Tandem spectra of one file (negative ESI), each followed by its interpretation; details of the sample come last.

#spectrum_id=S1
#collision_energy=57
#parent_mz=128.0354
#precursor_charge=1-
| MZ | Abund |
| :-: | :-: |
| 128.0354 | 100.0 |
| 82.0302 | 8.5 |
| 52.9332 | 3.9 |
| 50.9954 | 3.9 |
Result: Composition C5H6NO3-; not identified further. Confidence 1.00. tR 1.1 min.
Annotated peaks: 82.0302: C4H4NO- (loss of CH2O2) | 128.0354: C5H6NO3- precursor

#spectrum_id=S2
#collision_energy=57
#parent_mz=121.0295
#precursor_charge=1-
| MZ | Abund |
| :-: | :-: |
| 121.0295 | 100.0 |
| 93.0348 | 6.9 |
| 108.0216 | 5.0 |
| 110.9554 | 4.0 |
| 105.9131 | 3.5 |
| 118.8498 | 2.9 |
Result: Ion C7H5O2-, likely [M-H]- of C7H6O2; structure open. Confidence 0.98. tR 1.4 min.
Ranked candidates for C7H6O2 [M-H]-: 2-Hydroxybenzaldehyde, O=Cc1ccccc1O, p=41% | 3-Hydroxybenzaldehyde, O=Cc1cccc(O)c1, p=4% | other, p=55%
Annotated peaks: 93.0348: C6H5O- (loss of CO) | 108.0216: C6H4O2-• | 121.0295: C7H5O2- precursor

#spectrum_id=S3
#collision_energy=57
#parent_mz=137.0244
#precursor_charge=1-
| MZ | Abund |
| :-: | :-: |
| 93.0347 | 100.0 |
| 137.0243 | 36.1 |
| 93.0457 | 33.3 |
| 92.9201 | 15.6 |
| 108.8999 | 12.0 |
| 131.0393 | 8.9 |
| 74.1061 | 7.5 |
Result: Composition C7H5O3-; not identified further. Confidence 0.99. tR 1.4 min.
Annotated peaks: 93.0347: C6H5O- (loss of CO2) | 137.0243: C7H5O3- precursor

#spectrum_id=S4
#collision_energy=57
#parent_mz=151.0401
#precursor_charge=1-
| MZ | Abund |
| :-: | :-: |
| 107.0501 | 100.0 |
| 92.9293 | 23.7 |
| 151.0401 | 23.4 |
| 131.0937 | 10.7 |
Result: Ion C8H7O3-, likely [M-H]- of C8H8O3; structure open. Confidence 0.93. tR 1.5 min.
Ranked candidates for C8H8O3 [M-H]-: 6-Methylsalicylic acid, Cc1cccc(O)c1C(=O)O, p=5% | 3-Methylsalicylic acid, Cc1cccc(C(=O)O)c1O, p=4% | Mandelic acid, O=C(O)C(O)c1ccccc1, p=3% | other, p=88%
Annotated peaks: 107.0501: C7H7O- (loss of CO2) | 151.0401: C8H7O3- precursor

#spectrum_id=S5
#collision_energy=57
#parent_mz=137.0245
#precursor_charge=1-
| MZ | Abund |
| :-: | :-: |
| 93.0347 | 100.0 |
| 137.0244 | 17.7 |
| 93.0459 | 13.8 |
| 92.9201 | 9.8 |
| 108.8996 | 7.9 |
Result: Composition C7H5O3-; not identified further. Confidence 0.99. tR 1.5 min.
Annotated peaks: 93.0347: C6H5O- (loss of CO2) | 137.0244: C7H5O3- precursor

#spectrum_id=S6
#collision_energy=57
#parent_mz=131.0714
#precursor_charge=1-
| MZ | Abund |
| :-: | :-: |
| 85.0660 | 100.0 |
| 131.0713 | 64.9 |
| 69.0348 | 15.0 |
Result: Composition C6H11O3-; not identified further. Likely class: Fatty Acyls. Confidence 1.00. tR 1.6 min.
Annotated peaks: 69.0348: C4H5O- (loss of C2H6O2) | 85.0660: C5H9O- (loss of CH2O2) | 131.0713: C6H11O3- precursor

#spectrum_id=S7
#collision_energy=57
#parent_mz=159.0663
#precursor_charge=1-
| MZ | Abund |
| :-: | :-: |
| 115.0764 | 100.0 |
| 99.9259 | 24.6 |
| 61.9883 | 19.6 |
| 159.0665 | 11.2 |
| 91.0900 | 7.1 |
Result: Composition C7H11O4-; not identified further. Confidence 1.00. tR 1.6 min.
Annotated peaks: 115.0764: C6H11O2- (loss of CO2) | 159.0665: C7H11O4- precursor

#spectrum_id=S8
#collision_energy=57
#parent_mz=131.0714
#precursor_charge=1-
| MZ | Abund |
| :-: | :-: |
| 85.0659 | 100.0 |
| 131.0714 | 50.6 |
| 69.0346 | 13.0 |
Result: Composition C6H11O3-; not identified further. Likely class: Fatty Acyls. Confidence 1.00. tR 1.7 min.
Annotated peaks: 69.0346: C4H5O- (loss of C2H6O2) | 85.0659: C5H9O- (loss of CH2O2) | 131.0714: C6H11O3- precursor

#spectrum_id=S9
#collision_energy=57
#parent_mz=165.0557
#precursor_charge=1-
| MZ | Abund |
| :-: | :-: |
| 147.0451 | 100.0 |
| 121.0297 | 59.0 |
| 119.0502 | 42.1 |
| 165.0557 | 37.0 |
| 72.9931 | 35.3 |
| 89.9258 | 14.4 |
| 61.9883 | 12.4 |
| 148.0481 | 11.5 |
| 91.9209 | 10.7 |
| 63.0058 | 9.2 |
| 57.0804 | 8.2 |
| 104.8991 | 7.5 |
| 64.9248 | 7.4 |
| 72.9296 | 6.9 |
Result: Composition C9H9O3-; not identified further. Confidence 1.00. tR 1.8 min.
Annotated peaks: 72.9931: C2HO3- (loss of C7H8) | 119.0502: C8H7O- (loss of CH2O2) | 121.0297: C7H5O2- (loss of C2H4O) | 147.0451: C9H7O2- (loss of H2O) | 165.0557: C9H9O3- precursor

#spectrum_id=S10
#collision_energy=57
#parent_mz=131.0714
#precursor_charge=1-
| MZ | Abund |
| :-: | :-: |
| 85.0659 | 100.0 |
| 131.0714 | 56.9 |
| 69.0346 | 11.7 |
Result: Composition C6H11O3-; not identified further. Likely class: Fatty Acyls. Confidence 1.00. tR 1.8 min.
Annotated peaks: 69.0346: C4H5O- (loss of C2H6O2) | 85.0659: C5H9O- (loss of CH2O2) | 131.0714: C6H11O3- precursor

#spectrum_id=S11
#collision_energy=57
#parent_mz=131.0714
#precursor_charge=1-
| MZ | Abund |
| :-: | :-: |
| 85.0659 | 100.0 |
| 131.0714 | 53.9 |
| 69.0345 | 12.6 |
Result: Composition C6H11O3-; not identified further. Likely class: Fatty Acyls. Confidence 1.00. tR 1.9 min.
Annotated peaks: 69.0345: C4H5O- (loss of C2H6O2) | 85.0659: C5H9O- (loss of CH2O2) | 131.0714: C6H11O3- precursor

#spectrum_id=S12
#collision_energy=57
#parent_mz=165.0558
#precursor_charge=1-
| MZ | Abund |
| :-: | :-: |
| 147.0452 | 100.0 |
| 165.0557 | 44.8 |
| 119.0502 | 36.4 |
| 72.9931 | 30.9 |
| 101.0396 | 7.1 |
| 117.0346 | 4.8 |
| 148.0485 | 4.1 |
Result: Level 2: 3-phenyllactic acid | C9H10O3 | [M-H]- | OC(=O)C(O)Cc1ccccc1 Stereochemistry is not determined. Belongs to Phenylpropanoids and polyketides > Phenylpropanoic acids. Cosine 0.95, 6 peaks. tR 1.9 min.
Annotated peaks: 72.9931: C2HO3- (loss of C7H8) | 101.0396: C8H5- (loss of CH2O2 + H2O) | 117.0346: C8H5O- (loss of CH4O2) | 119.0502: C8H7O- (loss of CH2O2) | 147.0452: C9H7O2- (loss of H2O) | 165.0557: C9H9O3- precursor

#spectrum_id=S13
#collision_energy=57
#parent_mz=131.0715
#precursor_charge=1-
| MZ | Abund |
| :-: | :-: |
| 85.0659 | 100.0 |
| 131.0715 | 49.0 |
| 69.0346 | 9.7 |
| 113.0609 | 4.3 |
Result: Composition C6H11O3-; not identified further. Likely class: Fatty Acyls. Confidence 1.00. tR 2.0 min.
Annotated peaks: 69.0346: C4H5O- (loss of C2H6O2) | 85.0659: C5H9O- (loss of CH2O2) | 113.0609: C6H9O2- (loss of H2O) | 131.0715: C6H11O3- precursor

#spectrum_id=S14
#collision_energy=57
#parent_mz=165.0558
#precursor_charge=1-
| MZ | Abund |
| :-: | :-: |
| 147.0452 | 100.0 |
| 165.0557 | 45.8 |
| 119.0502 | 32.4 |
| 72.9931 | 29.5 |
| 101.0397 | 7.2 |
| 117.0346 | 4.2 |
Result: 3-phenyllactic acid, C9H10O3, [M-H]-, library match (level 2). SMILES O=C(O)C(O)Cc1ccccc1. (Phenylpropanoic acids). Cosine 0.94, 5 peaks. tR 2.0 min.
Annotated peaks: 72.9931: C2HO3- (loss of C7H8) | 119.0502: C8H7O- (loss of CH2O2) | 147.0452: C9H7O2- (loss of H2O) | 165.0557: C9H9O3- precursor

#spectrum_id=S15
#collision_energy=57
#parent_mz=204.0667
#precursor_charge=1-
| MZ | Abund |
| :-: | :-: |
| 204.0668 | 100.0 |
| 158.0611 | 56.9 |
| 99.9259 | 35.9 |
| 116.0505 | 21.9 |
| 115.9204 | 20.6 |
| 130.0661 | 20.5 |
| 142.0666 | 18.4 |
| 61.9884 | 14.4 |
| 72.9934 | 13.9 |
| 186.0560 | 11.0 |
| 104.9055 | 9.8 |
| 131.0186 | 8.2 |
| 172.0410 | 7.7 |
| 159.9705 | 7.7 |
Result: Composition C11H10NO3-; not identified further. Likely class: Indoles and derivatives. Confidence 1.00. tR 2.0 min.
Annotated peaks: 72.9934: C2HO3- | 116.0505: C8H6N- (loss of C3H4O3) | 130.0661: C9H8N- (loss of C2H2O3) | 142.0666: C10H8N- (loss of CH2O3) | 158.0611: C10H8NO- (loss of CH2O2) | 172.0410: C10H6NO2- (loss of CH4O) | 186.0560: C11H8NO2- (loss of H2O) | 204.0668: C11H10NO3- precursor

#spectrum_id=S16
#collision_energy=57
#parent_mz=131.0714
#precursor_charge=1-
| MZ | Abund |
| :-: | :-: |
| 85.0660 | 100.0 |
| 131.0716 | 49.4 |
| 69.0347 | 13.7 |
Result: Composition C6H11O3-; not identified further. Confidence 1.00. tR 2.1 min.
Annotated peaks: 69.0347: C4H5O- (loss of C2H6O2) | 85.0660: C5H9O- (loss of CH2O2) | 131.0716: C6H11O3- precursor

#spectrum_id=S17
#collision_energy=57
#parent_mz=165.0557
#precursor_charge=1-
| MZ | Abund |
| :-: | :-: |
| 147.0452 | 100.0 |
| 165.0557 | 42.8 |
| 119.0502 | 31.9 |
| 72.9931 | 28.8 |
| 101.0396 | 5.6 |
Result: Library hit: 3-phenyllactic acid; C9H10O3; [M-H]-; O=C(O)C(O)Cc1ccccc1. Belongs to Phenylpropanoids and polyketides / Phenylpropanoic acids. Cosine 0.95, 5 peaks. tR 2.1 min.
Annotated peaks: 72.9931: C2HO3- (loss of C7H8) | 119.0502: C8H7O- (loss of CH2O2) | 147.0452: C9H7O2- (loss of H2O) | 165.0557: C9H9O3- precursor

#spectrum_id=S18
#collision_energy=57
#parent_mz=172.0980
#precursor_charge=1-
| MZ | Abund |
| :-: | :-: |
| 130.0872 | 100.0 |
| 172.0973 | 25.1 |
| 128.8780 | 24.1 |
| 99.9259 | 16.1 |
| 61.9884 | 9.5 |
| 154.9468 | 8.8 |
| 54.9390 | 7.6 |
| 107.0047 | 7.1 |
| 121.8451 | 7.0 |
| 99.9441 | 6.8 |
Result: Ion C8H14NO3-, likely [M-H]- of C8H15NO3; structure open. Likely class: Carboxylic acids and derivatives. Confidence 0.97. tR 2.1 min.
Ranked candidates for C8H15NO3 [M-H]-: N-acetyl-l-leucine, CC(=O)NC(CC(C)C)C(=O)O, p=22% | N-Acetyl-allo-isoleucine, CCC(C)C(NC(C)=O)C(=O)O, p=7% | N-acetyl-d-norleucine, CCCCC(NC(C)=O)C(=O)O, p=3% | other, p=68%
Annotated peaks: 130.0872: C6H12NO2- (loss of C2H2O) | 172.0973: C8H14NO3- precursor

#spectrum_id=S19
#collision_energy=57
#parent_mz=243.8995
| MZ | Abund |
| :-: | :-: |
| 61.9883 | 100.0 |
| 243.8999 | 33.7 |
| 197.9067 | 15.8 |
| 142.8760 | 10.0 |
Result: Unassigned. tR 2.1 min.

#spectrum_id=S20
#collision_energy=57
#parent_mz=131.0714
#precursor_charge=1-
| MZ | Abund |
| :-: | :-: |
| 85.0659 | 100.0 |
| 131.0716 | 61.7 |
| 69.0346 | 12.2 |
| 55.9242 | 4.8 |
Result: Composition C6H11O3-; not identified further. Confidence 1.00. tR 2.1 min.
Annotated peaks: 69.0346: C4H5O- (loss of C2H6O2) | 85.0659: C5H9O- (loss of CH2O2) | 131.0716: C6H11O3- precursor

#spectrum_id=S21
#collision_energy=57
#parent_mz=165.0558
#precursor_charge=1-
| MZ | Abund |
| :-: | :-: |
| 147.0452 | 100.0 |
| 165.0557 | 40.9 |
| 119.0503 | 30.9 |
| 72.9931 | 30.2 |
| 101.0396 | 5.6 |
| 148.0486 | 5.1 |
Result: Composition C9H9O3-; not identified further. Confidence 1.00. tR 2.1 min.
Annotated peaks: 72.9931: C2HO3- (loss of C7H8) | 101.0396: C8H5- (loss of CH2O2 + H2O) | 119.0503: C8H7O- (loss of CH2O2) | 147.0452: C9H7O2- (loss of H2O) | 165.0557: C9H9O3- precursor

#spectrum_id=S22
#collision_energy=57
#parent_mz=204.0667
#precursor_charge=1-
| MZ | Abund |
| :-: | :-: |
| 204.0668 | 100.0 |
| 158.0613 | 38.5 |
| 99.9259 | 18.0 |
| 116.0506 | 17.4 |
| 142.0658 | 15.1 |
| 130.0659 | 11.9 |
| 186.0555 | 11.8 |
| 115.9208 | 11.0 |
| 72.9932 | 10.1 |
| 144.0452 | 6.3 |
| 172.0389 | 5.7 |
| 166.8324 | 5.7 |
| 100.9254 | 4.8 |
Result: Composition C11H10NO3-; not identified further. Likely class: Indoles and derivatives. Confidence 1.00. tR 2.2 min.
Annotated peaks: 72.9932: C2HO3- | 116.0506: C8H6N- (loss of C3H4O3) | 130.0659: C9H8N- (loss of C2H2O3) | 142.0658: C10H8N- (loss of CH2O3) | 144.0452: C9H6NO- (loss of C2H4O2) | 158.0613: C10H8NO- (loss of CH2O2) | 186.0555: C11H8NO2- (loss of H2O) | 204.0668: C11H10NO3- precursor

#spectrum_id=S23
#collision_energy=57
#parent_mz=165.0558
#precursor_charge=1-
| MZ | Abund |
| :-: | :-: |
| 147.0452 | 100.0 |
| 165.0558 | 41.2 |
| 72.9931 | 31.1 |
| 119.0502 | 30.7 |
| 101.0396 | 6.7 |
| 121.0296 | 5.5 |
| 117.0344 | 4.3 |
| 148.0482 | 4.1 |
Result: 3-phenyllactic acid, C9H10O3, [M-H]-, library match (level 2). SMILES O=C(O)C(O)Cc1ccccc1. Class: Phenylpropanoids and polyketides / Phenylpropanoic acids. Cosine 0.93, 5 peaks. tR 2.2 min.
Annotated peaks: 72.9931: C2HO3- (loss of C7H8) | 101.0396: C8H5- (loss of CH2O2 + H2O) | 117.0344: C8H5O- (loss of CH4O2) | 119.0502: C8H7O- (loss of CH2O2) | 147.0452: C9H7O2- (loss of H2O) | 165.0558: C9H9O3- precursor

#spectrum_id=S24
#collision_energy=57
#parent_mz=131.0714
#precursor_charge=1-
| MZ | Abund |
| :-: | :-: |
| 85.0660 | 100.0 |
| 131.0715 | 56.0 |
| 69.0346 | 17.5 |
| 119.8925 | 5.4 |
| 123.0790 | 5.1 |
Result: Composition C6H11O3-; not identified further. Confidence 1.00. tR 2.2 min.
Annotated peaks: 69.0346: C4H5O- (loss of C2H6O2) | 85.0660: C5H9O- (loss of CH2O2) | 131.0715: C6H11O3- precursor

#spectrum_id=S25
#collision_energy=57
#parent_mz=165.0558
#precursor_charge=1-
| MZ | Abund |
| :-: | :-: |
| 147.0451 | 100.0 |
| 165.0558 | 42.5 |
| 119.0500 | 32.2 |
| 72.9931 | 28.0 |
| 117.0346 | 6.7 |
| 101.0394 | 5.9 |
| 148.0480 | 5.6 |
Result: Neutral formula C9H10O3 ([M-H]-); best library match 3-phenyllactic acid, SMILES c1(CC(O)C(=O)O)ccccc1. Regioisomers cannot be ruled out by MS2. Compound class: Phenylpropanoids and polyketides / Phenylpropanoic acids. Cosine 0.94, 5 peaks. tR 2.3 min.
Annotated peaks: 72.9931: C2HO3- (loss of C7H8) | 101.0394: C8H5- (loss of CH2O2 + H2O) | 117.0346: C8H5O- (loss of CH4O2) | 119.0500: C8H7O- (loss of CH2O2) | 147.0451: C9H7O2- (loss of H2O) | 165.0558: C9H9O3- precursor

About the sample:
Source given for the study: Eggerthella lenta
MS platform: Thermo Q Exactive HF hybrid Orbitrap
Sample: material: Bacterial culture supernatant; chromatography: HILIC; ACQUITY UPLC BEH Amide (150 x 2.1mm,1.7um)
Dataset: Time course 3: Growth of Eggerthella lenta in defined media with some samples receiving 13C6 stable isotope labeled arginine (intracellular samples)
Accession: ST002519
